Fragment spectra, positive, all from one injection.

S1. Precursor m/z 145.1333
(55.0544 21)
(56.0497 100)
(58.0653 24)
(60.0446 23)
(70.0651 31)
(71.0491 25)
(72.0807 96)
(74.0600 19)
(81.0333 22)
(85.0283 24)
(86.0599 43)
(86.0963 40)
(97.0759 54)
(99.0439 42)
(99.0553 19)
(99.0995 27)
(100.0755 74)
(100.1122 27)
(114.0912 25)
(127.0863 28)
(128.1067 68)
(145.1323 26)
C7H17N2O+; most likely C7H16N2O as [M+H]+. No structure assigned. It comes off at 0.1 min.
Peak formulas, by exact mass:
- 145.1323: C7H17N2O+ precursor
- 128.1067: C7H14NO+ (loss of NH3)
- 114.0912: C6H12NO+ (loss of CH5N)
- 100.1122: C6H14N+ (loss of CH3NO)
- 100.0755: C5H10NO+ (loss of C2H7N)
- 97.0759: C5H9N2+ (loss of C2H8O)
- 86.0963: C5H12N+ (loss of C2H5NO)
- 86.0599: C4H8NO+ (loss of C3H9N)
- 74.0600: C3H8NO+ (loss of C4H9N)
- 72.0807: C4H10N+ (loss of C3H7NO)
- 71.0491: C4H7O+ (loss of C3H10N2)
- 70.0651: C4H8N+ (loss of C3H9NO)
- 60.0446: C2H6NO+ (loss of C5H11N)
- 58.0653: C3H8N+ (loss of C4H9NO)
- 56.0497: C3H6N+ (loss of C4H11NO)
- 55.0544: C4H7+ (loss of C3H10N2O)

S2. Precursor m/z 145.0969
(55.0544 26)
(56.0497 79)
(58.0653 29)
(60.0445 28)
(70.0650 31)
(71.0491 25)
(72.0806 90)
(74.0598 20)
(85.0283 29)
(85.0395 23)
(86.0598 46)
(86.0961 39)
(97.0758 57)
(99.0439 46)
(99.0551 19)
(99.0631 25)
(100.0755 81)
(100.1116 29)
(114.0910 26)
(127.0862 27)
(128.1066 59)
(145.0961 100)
The ion is C6H13N2O2+. It comes off at 0.2 min.
Peak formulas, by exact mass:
- 145.0961: C6H13N2O2+ precursor
- 127.0862: C6H11N2O+ (loss of H2O)
- 100.0755: C5H10NO+ (loss of CH3NO)
- 99.0551: C4H7N2O+ (loss of C2H6O)
- 99.0439: C5H7O2+ (loss of CH6N2)
- 97.0758: C5H9N2+ (loss of CH4O2)
- 86.0961: C5H12N+ (loss of CHNO2)
- 86.0598: C4H8NO+ (loss of C2H5NO)
- 85.0395: C3H5N2O+ (loss of C3H8O)
- 85.0283: C4H5O2+ (loss of C2H8N2)
- 74.0598: C3H8NO+ (loss of C3H5NO)
- 72.0806: C4H10N+ (loss of C2H3NO2)
- 71.0491: C4H7O+ (loss of C2H6N2O)
- 70.0650: C4H8N+ (loss of C2H5NO2)
- 60.0445: C2H6NO+ (loss of C4H7NO)
- 58.0653: C3H8N+ (loss of C3H5NO2)
- 56.0497: C3H6N+ (loss of C3H7NO2)
- 55.0544: C4H7+ (loss of C2H6N2O2)

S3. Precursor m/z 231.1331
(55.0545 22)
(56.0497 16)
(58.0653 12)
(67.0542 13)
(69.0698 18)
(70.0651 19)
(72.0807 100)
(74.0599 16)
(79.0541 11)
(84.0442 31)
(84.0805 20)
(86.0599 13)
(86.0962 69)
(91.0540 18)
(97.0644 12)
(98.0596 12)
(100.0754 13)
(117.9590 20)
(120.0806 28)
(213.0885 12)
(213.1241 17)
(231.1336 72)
The ion is C10H19N2O4+. It comes off at 0.2 min.
Peak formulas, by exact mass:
- 231.1336: C10H19N2O4+ precursor
- 120.0806: C8H10N+
- 100.0754: C5H10NO+
- 98.0596: C5H8NO+
- 97.0644: C6H9O+
- 91.0540: C7H7+
- 86.0962: C5H12N+
- 86.0599: C4H8NO+
- 84.0805: C5H10N+
- 84.0442: C4H6NO+
- 79.0541: C6H7+
- 74.0599: C3H8NO+
- 72.0807: C4H10N+
- 70.0651: C4H8N+
- 69.0698: C5H9+
- 67.0542: C5H7+
- 58.0653: C3H8N+
- 56.0497: C3H6N+
- 55.0545: C4H7+

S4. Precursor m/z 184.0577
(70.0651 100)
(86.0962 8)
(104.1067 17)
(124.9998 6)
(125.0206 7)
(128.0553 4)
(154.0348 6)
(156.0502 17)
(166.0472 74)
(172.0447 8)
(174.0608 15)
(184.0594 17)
The ion is C6H11NNaO4+. Another ion of the same compound would help confirm this. It comes off at 0.3 min.
Peak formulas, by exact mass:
- 184.0594: C6H11NNaO4+ precursor
- 166.0472: C6H9NNaO3+ (loss of H2O)
- 125.0206: C4H6NaO3+ (loss of C2H5NO)
- 70.0651: C4H8N+

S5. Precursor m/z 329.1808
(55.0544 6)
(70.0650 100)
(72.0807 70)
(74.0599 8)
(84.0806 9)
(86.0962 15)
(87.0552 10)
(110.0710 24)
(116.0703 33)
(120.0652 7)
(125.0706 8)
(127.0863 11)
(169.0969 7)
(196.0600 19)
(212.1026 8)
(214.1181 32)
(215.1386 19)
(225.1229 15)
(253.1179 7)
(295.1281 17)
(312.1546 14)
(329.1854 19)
The ion is C14H25N4O5+. It comes off at 0.7 min.
Peak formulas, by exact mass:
- 312.1546: C14H22N3O5+ (loss of NH3)
- 253.1179: C12H17N2O4+ (loss of C2H8N2O)
- 225.1229: C11H17N2O3+
- 215.1386: C10H19N2O3+
- 214.1181: C9H16N3O3+
- 212.1026: C9H14N3O3+
- 196.0600: C9H10NO4+
- 169.0969: C8H13N2O2+
- 127.0863: C6H11N2O+
- 125.0706: C6H9N2O+
- 120.0652: C4H10NO3+
- 116.0703: C5H10NO2+
- 110.0710: C5H8N3+
- 87.0552: C3H7N2O+
- 86.0962: C5H12N+
- 84.0806: C5H10N+
- 74.0599: C3H8NO+
- 72.0807: C4H10N+
- 70.0650: C4H8N+
- 55.0544: C4H7+

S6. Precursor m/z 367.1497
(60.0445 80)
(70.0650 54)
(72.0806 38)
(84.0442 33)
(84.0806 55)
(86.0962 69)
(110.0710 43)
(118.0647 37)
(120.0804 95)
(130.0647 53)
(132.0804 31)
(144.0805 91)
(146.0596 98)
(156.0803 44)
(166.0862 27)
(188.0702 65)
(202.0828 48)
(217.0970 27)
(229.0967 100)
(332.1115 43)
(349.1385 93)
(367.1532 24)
C17H23N2O7+; most likely C17H22N2O7 as [M+H]+. No structure assigned. It comes off at 1.4 min.
Possible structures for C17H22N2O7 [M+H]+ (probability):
- 1-beta-D-Glucopyranosyl-L-tryptophan, NC(Cc1cn(C2OC(CO)C(O)C(O)C2O)c2ccccc12)C(=O)O (0.09)
- Tryptophan 2-C-mannoside, NC(Cc1c(C2OC(CO)C(O)C(O)C2O)[nH]c2ccccc12)C(=O)O (0.06)
- something else (0.85)
Peak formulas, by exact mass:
- 367.1532: C17H23N2O7+ precursor
- 349.1385: C17H21N2O6+ (loss of H2O)
- 332.1115: C17H18NO6+ (loss of H2O + NH3)
- 229.0967: C13H13N2O2+
- 217.0970: C12H13N2O2+
- 188.0702: C11H10NO2+
- 166.0862: C9H12NO2+
- 156.0803: C11H10N+
- 146.0596: C9H8NO+
- 144.0805: C10H10N+
- 132.0804: C9H10N+
- 130.0647: C9H8N+
- 120.0804: C8H10N+
- 118.0647: C8H8N+
- 86.0962: C5H12N+
- 84.0806: C5H10N+
- 84.0442: C4H6NO+
- 72.0806: C4H10N+
- 70.0650: C4H8N+
- 60.0445: C2H6NO+

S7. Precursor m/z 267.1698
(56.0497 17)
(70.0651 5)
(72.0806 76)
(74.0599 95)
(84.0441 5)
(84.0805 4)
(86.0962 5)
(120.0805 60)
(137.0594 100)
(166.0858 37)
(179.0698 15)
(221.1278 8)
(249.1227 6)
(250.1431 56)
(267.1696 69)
The ion is C14H23N2O3+. It comes off at 1.4 min.
Peak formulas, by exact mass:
- 267.1696: C14H23N2O3+ precursor
- 250.1431: C14H20NO3+ (loss of NH3)
- 221.1278: C12H17N2O2+ (loss of C2H6O)
- 179.0698: C10H11O3+ (loss of C4H12N2)
- 166.0858: C9H12NO2+
- 137.0594: C8H9O2+
- 120.0805: C8H10N+
- 86.0962: C5H12N+
- 84.0805: C5H10N+
- 84.0441: C4H6NO+
- 74.0599: C3H8NO+
- 72.0806: C4H10N+
- 70.0651: C4H8N+
- 56.0497: C3H6N+

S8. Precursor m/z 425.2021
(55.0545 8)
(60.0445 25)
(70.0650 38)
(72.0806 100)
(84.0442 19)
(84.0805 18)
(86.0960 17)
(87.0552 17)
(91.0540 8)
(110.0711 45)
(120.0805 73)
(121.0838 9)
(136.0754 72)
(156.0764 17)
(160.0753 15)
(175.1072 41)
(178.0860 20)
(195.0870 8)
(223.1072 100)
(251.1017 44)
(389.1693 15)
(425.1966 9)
C19H29N4O7+; most likely C19H28N4O7 as [M+H]+. No structure assigned. It comes off at 1.5 min.
Possible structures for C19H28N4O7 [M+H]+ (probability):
- CC(C)C(NC(=O)C(Cc1ccc(O)cc1)NC(=O)C(N)CO)C(=O)NCC(=O)O (in silico) (0.20)
- something else (0.80)
Peak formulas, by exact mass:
- 251.1017: C12H15N2O4+
- 223.1072: C11H15N2O3+
- 195.0870: C8H11N4O2+
- 178.0860: C10H12NO2+
- 175.1072: C7H15N2O3+
- 160.0753: C10H10NO+
- 156.0764: C6H10N3O2+
- 136.0754: C8H10NO+
- 120.0805: C8H10N+
- 110.0711: C5H8N3+
- 91.0540: C7H7+
- 87.0552: C3H7N2O+
- 86.0960: C5H12N+
- 84.0805: C5H10N+
- 84.0442: C4H6NO+
- 72.0806: C4H10N+
- 70.0650: C4H8N+
- 60.0445: C2H6NO+
- 55.0545: C4H7+

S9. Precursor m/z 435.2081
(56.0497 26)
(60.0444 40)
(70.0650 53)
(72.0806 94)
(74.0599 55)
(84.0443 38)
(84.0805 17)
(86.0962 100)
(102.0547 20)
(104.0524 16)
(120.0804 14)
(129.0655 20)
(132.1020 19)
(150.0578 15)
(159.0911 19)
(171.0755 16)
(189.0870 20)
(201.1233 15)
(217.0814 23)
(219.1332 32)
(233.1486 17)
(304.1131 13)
C17H31N4O9+; most likely C17H30N4O9 as [M+H]+. No structure assigned. Class: Polypeptides. It comes off at 1.9 min.
Peak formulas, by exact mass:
- 304.1131: C11H18N3O7+
- 233.1486: C10H21N2O4+
- 219.1332: C9H19N2O4+
- 217.0814: C8H13N2O5+
- 201.1233: C9H17N2O3+
- 189.0870: C7H13N2O4+
- 171.0755: C7H11N2O3+
- 159.0911: C10H11N2+
- 132.1020: C6H14NO2+
- 129.0655: C5H9N2O2+
- 120.0804: C8H10N+
- 102.0547: C4H8NO2+
- 86.0962: C5H12N+
- 84.0805: C5H10N+
- 84.0443: C4H6NO+
- 74.0599: C3H8NO+
- 72.0806: C4H10N+
- 70.0650: C4H8N+
- 60.0444: C2H6NO+
- 56.0497: C3H6N+

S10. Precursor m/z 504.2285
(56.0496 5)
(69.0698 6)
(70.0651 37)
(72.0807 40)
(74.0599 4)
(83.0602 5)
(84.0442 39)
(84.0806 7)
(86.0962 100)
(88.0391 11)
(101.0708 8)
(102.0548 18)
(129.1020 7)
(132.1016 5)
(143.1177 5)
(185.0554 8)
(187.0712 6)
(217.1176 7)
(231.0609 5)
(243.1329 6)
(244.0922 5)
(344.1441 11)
C20H34N5O10+; most likely C20H33N5O10 as [M+H]+. No structure assigned. It comes off at 2.0 min.
Peak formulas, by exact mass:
- 344.1441: C14H22N3O7+
- 244.0922: C9H14N3O5+
- 243.1329: C11H19N2O4+
- 231.0609: C8H11N2O6+
- 217.1176: C9H17N2O4+
- 187.0712: C7H11N2O4+
- 185.0554: C7H9N2O4+
- 143.1177: C7H15N2O+
- 132.1016: C6H14NO2+
- 129.1020: C6H13N2O+
- 102.0548: C4H8NO2+
- 101.0708: C4H9N2O+
- 88.0391: C3H6NO2+
- 86.0962: C5H12N+
- 84.0806: C5H10N+
- 84.0442: C4H6NO+
- 83.0602: C4H7N2+
- 74.0599: C3H8NO+
- 72.0807: C4H10N+
- 70.0651: C4H8N+
- 69.0698: C5H9+
- 56.0496: C3H6N+

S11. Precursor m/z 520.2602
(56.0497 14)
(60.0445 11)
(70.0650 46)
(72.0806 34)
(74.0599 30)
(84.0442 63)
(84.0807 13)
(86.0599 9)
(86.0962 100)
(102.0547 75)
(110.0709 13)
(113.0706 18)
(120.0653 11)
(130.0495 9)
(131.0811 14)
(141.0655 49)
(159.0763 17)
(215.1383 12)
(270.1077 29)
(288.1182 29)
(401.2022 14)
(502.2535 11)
C21H38N5O10+; most likely C21H37N5O10 as [M+H]+. No structure assigned. Class: Polypeptides. It comes off at 2.0 min.
Possible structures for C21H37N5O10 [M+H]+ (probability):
- CC(C)CC(NC(=O)C(CCC(=O)O)NC(=O)C(NC(=O)CN)C(C)O)C(=O)NC(C(=O)O)C(C)O (in silico) (0.14)
- something else (0.86)
Peak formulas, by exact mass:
- 401.2022: C17H29N4O7+
- 288.1182: C11H18N3O6+
- 270.1077: C11H16N3O5+
- 215.1383: C10H19N2O3+
- 159.0763: C6H11N2O3+
- 141.0655: C6H9N2O2+
- 131.0811: C5H11N2O2+
- 130.0495: C5H8NO3+
- 120.0653: C4H10NO3+
- 113.0706: C5H9N2O+
- 110.0709: C5H8N3+
- 102.0547: C4H8NO2+
- 86.0962: C5H12N+
- 86.0599: C4H8NO+
- 84.0807: C5H10N+
- 84.0442: C4H6NO+
- 74.0599: C3H8NO+
- 72.0806: C4H10N+
- 70.0650: C4H8N+
- 60.0445: C2H6NO+
- 56.0497: C3H6N+

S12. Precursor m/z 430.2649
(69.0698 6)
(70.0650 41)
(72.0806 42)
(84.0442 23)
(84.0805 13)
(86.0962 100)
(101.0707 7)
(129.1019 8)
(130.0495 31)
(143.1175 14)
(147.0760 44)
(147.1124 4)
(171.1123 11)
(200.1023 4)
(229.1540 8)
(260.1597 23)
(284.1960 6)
C19H36N5O6+; most likely C19H35N5O6 as [M+H]+. No structure assigned. It comes off at 2.1 min.
Peak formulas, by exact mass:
- 284.1960: C14H26N3O3+
- 260.1597: C11H22N3O4+
- 229.1540: C11H21N2O3+
- 200.1023: C8H14N3O3+
- 171.1123: C8H15N2O2+
- 147.1124: C6H15N2O2+
- 147.0760: C5H11N2O3+
- 143.1175: C7H15N2O+
- 130.0495: C5H8NO3+
- 129.1019: C6H13N2O+
- 101.0707: C4H9N2O+
- 86.0962: C5H12N+
- 84.0805: C5H10N+
- 84.0442: C4H6NO+
- 72.0806: C4H10N+
- 70.0650: C4H8N+
- 69.0698: C5H9+

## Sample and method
Species: Mus musculus
Acquired on: Q Exactive
Study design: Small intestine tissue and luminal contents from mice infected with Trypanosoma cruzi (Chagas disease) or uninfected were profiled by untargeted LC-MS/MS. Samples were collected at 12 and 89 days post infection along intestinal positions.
Material: small intestine contents
Method: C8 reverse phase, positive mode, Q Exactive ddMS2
Time: 12 days post infection
Treatment: Trypanosoma cruzi infection
Project: Mice GIMap Small-Intestine Positive
